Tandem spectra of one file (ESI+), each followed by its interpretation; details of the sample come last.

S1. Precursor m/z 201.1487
184.1420 / 9%, 183.1382 / 57% C11H19O2+ (H2O lost), 183.1026 / 10%, 179.0704 / 6%, 165.1276 / 18% C11H17O+ (2 H2O lost), 165.0912 / 12%, 155.1068 / 13% C9H15O2+ (C2H6O lost), 153.1276 / 15% C10H17O+ (CH4O2 lost), 147.1170 / 11% C11H15+ (3 H2O lost), 147.0805 / 7%, 137.1327 / 21% C10H17+ (CH2O2 + H2O lost), 137.0963 / 40% C9H13O+ (C2H8O2 lost), 127.0754 / 9% C7H11O2+ (C4H10O lost), 123.1168 / 7% C9H15+ (C2H6O3 lost), 123.0806 / 6%, 121.1014 / 7% C9H13+ (C2H8O3 lost), 119.0857 / 30% C9H11+ (C2H10O3 lost), 111.0806 / 13% C7H11O+ (C4H10O2 lost), 109.1013 / 13% C8H13+ (C3H8O3 lost), 107.0857 / 8% C8H11+ (C3H10O3 lost), 105.0700 / 11% C8H9+ (C3H12O3 lost), 100.0838 / 7%, 99.0806 / 94% C6H11O+, 99.0443 / 8% C5H7O2+, 98.0681 / 6%, 97.0649 / 100% C6H9O+, 95.0856 / 59% C7H11+, 95.0493 / 16% C6H7O+, 93.0700 / 36% C7H9+, 85.0650 / 17% C5H9O+, 81.0701 / 22% C6H9+, 73.0651 / 53% C4H9O+, 71.0495 / 75% C4H7O+, 69.0703 / 7% C5H9+, 67.0546 / 12% C5H7+, 55.0548 / 8% C4H7+
Assignment: Likely formula C11H20O3 ([M+H]+, ion C11H21O3+). Confidence 0.87. RT = 104 s

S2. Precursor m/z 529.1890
529.1895 / 100% precursor, 424.3711 / 2%, 397.1461 / 6% C17H26NaO9+, 351.1445 / 4% C18H23O7+, 333.1330 / 4% C16H22NaO6+, 318.0898 / 2%, 317.0839 / 29% C11H18NaO9+, 315.1231 / 10%, 303.1220 / 2% C15H20NaO5+, 299.1451 / 4%, 284.1546 / 7%, 284.1219 / 2%, 283.1513 / 2% C13H24NaO5+, 283.0956 / 11%, 269.1348 / 2% C12H22NaO5+, 252.1278 / 2%, 251.1253 / 7% C12H20NaO4+, 235.0926 / 2%, 234.0870 / 7% C11H15NaO4+•, 207.0649 / 3% C11H11O4+, 205.0483 / 8% C9H10NaO4+, 185.0441 / 2% C8H9O5+, 181.0498 / 2% C9H9O4+, 167.0702 / 3% C9H11O3+, 151.0397 / 7% C8H7O3+, 140.0683 / 10%, 137.0605 / 2% C8H9O2+, 102.0915 / 8%
Assignment: Likely formula C22H34O13 ([M+Na]+, ion C22H34NaO13+). Confidence 0.98. RT = 101 s

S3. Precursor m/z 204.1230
188.1004 / 10%, 187.0968 / 95% C9H15O4+ (NH3 lost), 187.0766 / 17%, 177.0916 / 10%, 175.0754 / 11%, 170.0897 / 10%, 169.0862 / 75% C9H13O3+ (H2O + NH3 lost), 163.1118 / 13%, 163.0760 / 9%, 161.0964 / 9%, 159.1173 / 9%, 159.0804 / 15%, 152.0790 / 13%, 151.0756 / 100% C9H11O2+ (2 H2O + NH3 lost), 147.0812 / 12%, 145.1017 / 16%, 145.0649 / 19%, 141.0912 / 29% C8H13O2+ (CH5NO2 lost), 131.0858 / 13%, 123.0806 / 94%, 121.1013 / 12%, 119.0855 / 13%, 116.0706 / 24%, 109.0651 / 13% C7H9O+ (C2H9NO3 lost), 107.0857 / 10% C8H11+ (CH7NO4 lost), 107.0492 / 8% C7H7O+ (C2H11NO3 lost), 105.0699 / 13% C8H9+ (CH9NO4 lost), 97.0649 / 10% C6H9O+, 95.0857 / 16% C7H11+, 93.0700 / 10% C7H9+, 85.0285 / 8% C4H5O2+, 83.0494 / 12% C5H7O+, 81.0702 / 15% C6H9+, 79.0544 / 9% C6H7+, 73.0288 / 17% C3H5O2+, 69.0339 / 8% C4H5O+
Assignment: Composition C9H18NO4+; not identified further. Confidence 1.00. RT = 101 s

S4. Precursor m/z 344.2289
328.2066 / 5%, 327.2016 / 34% C14H31O8+ (NH3 lost), 311.1590 / 7%, 211.0959 / 7%, 181.0977 / 6%, 181.0498 / 30%, 177.1130 / 15% C8H17O4+, 167.0700 / 6% C9H11O3+, 165.0913 / 32% C10H13O2+, 164.0706 / 50% C9H10NO2+, 163.0756 / 26% C10H11O2+, 161.0964 / 5% C11H13O+, 153.0913 / 6% C9H13O2+, 151.0760 / 10% C9H11O2+, 139.0753 / 6% C8H11O2+, 137.0597 / 8% C8H9O2+, 133.0861 / 63% C6H13O3+, 130.0862 / 7%, 125.0595 / 7% C7H9O2+, 123.0801 / 8%, 123.0442 / 45% C7H7O2+, 109.0647 / 7% C7H9O+, 108.0525 / 5%, 107.0857 / 6% C8H11+, 107.0492 / 81% C7H7O+, 105.0336 / 19% C7H5O+, 99.0443 / 9% C5H7O2+, 97.0646 / 6% C6H9O+, 95.0493 / 11% C6H7O+, 90.0631 / 5%, 89.0598 / 100% C4H9O2+, 87.0441 / 6% C4H7O2+, 85.0285 / 12% C4H5O2+, 81.0698 / 6% C6H9+, 71.0495 / 6% C4H7O+, 69.0338 / 6% C4H5O+
Assignment: Composition C14H34NO8+; not identified further. Confidence 0.90. RT = 102 s

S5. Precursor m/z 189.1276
189.1276 / 100% precursor, 174.1042 / 5%, 172.1205 / 9%, 171.1170 / 55% C13H15+ (H2O lost), 161.1327 / 1%, 161.0965 / 2%, 160.1203 / 2%, 159.1171 / 12% C12H15+ (CH2O lost), 157.0970 / 3%, 156.0937 / 22% C12H12+•, 153.0912 / 7%, 148.1199 / 2%, 147.1171 / 21% C11H15+ (C2H2O lost), 147.0805 / 5% C10H11O+ (C3H6 lost), 146.1042 / 3%, 145.1014 / 22% C11H13+ (C2H4O lost), 143.0857 / 5% C11H11+ (C2H6O lost), 135.0806 / 4% C9H11O+ (C4H6 lost), 133.1015 / 2% C10H13+ (C3H4O lost), 133.0649 / 3% C9H9O+ (C4H8 lost), 131.0858 / 4% C10H11+ (C3H6O lost), 130.0773 / 2%, 129.0911 / 3%, 125.0960 / 1%, 120.0887 / 1%, 119.0857 / 10% C9H11+ (C4H6O lost), 117.0698 / 2%, 111.0802 / 1%, 109.1013 / 1%, 107.0858 / 4% C8H11+ (C5H6O lost), 105.0700 / 6% C8H9+ (C5H8O lost), 95.0492 / 2%, 93.0701 / 3% C7H9+ (C6H8O lost), 91.0543 / 2%, 74.0604 / 3%, 69.0339 / 3% C4H5O+
Assignment: Composition C13H17O+; not identified further. Confidence 1.00. RT = 103 s

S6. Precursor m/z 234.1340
217.1072 / 2%, 199.0973 / 1%, 193.1385 / 2%, 189.0908 / 2%, 179.1068 / 1%, 175.0757 / 1%, 158.9970 / 2%, 158.0895 / 2%, 157.0862 / 24% C8H13O3+ (C2H7NO2 lost), 140.0789 / 10%, 139.0756 / 100% C8H11O2+ (C2H9NO3 lost), 121.0652 / 1%, 119.0858 / 1%, 112.0838 / 5%, 111.0806 / 56% C7H11O+, 109.0647 / 1%, 102.0915 / 3%, 101.0599 / 3%, 99.0442 / 4% C5H7O2+, 98.9756 / 2%, 97.0649 / 3%, 95.0493 / 1%, 93.0701 / 3%, 86.0967 / 1%, 85.0286 / 2%, 83.0493 / 2%, 81.0702 / 1%, 71.0496 / 2%, 69.0703 / 2%, 69.0339 / 1%, 67.0546 / 2%, 55.0548 / 1%, 55.0183 / 1%
Assignment: Likely formula C10H16O5 ([M+NH4]+, ion C10H20NO5+). Confidence 0.98. RT = 104 s

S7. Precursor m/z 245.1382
227.1282 / 19% C12H19O4+ (H2O lost), 211.1331 / 46%, 210.1212 / 15%, 209.1176 / 94% C12H17O3+ (2 H2O lost), 197.1175 / 36% C11H17O3+ (CH4O2 lost), 193.1225 / 14%, 191.1068 / 42% C12H15O2+ (3 H2O lost), 181.1225 / 23% C11H17O2+ (CH2O2 + H2O lost), 179.1069 / 36% C11H15O2+ (CH6O3 lost), 169.1226 / 25% C10H17O2+ (C2H4O3 lost), 168.1102 / 15%, 167.1069 / 100% C10H15O2+ (C2H6O3 lost), 163.1120 / 41% C11H15O+ (CH6O4 lost), 153.0912 / 48% C9H13O2+ (C3H8O3 lost), 151.1119 / 36% C10H15O+ (C2H6O4 lost), 149.0964 / 28% C10H13O+ (C2H8O4 lost), 139.0755 / 30% C8H11O2+, 135.0806 / 22% C9H11O+, 133.1013 / 16% C10H13+, 129.0547 / 29% C6H9O3+, 125.0598 / 29% C7H9O2+, 123.0806 / 13%, 121.1014 / 17% C9H13+, 121.0648 / 15% C8H9O+, 119.0857 / 14% C9H11+, 111.0806 / 28% C7H11O+, 109.0649 / 28% C7H9O+, 107.0856 / 25% C8H11+, 101.0598 / 55% C5H9O2+, 99.0442 / 63% C5H7O2+, 97.0649 / 13% C6H9O+, 95.0492 / 33% C6H7O+, 93.0700 / 19% C7H9+, 83.0494 / 16% C5H7O+, 81.0701 / 73% C6H9+, 55.0547 / 12% C4H7+
Assignment: Composition C12H21O5+; not identified further. Confidence 1.00. RT = 105 s

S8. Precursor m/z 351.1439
351.1422 / 76% precursor, 334.1349 / 8%, 333.1327 / 29% C18H21O6+ (H2O lost), 316.1264 / 21%, 315.1222 / 79% C18H19O5+ (2 H2O lost), 303.1222 / 24% C17H19O5+ (CH4O2 lost), 293.1357 / 7%, 284.0994 / 18%, 283.0963 / 100% C17H15O4+ (CH8O3 lost), 271.0495 / 6%, 255.1014 / 33% C16H15O3+ (C2H8O4 lost), 240.1103 / 17%, 239.1070 / 87% C16H15O2+, 237.0912 / 11% C16H13O2+, 227.1065 / 13% C15H15O2+, 225.0916 / 10% C15H13O2+, 224.0830 / 12% C15H12O2+•, 221.0964 / 5% C16H13O+, 218.0941 / 6%, 211.1122 / 16% C15H15O+, 209.0968 / 20% C15H13O+, 205.0863 / 16% C12H13O3+, 204.0773 / 10% C12H12O3+•, 199.1122 / 7% C14H15O+, 197.0954 / 8% C14H13O+, 196.0881 / 13% C14H12O+•, 195.0811 / 9%, 193.0858 / 11% C11H13O3+, 181.1017 / 7% C14H13+, 179.0861 / 8% C14H11+, 167.0708 / 17% C9H11O3+, 99.0443 / 7% C5H7O2+, 95.0493 / 7% C6H7O+, 87.0444 / 12% C4H7O2+, 83.0494 / 9% C5H7O+, 59.0497 / 6% C3H7O+
Assignment: Formula only (level 4): C18H22O7, [M+H]+. RT = 103 s

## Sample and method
Sample origin: Homo sapiens
Mass spectrometer: Q Exactive
Method: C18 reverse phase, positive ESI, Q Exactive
Material: arm skin swab
Time: day 2
Extract: ethanol-water (9:1)
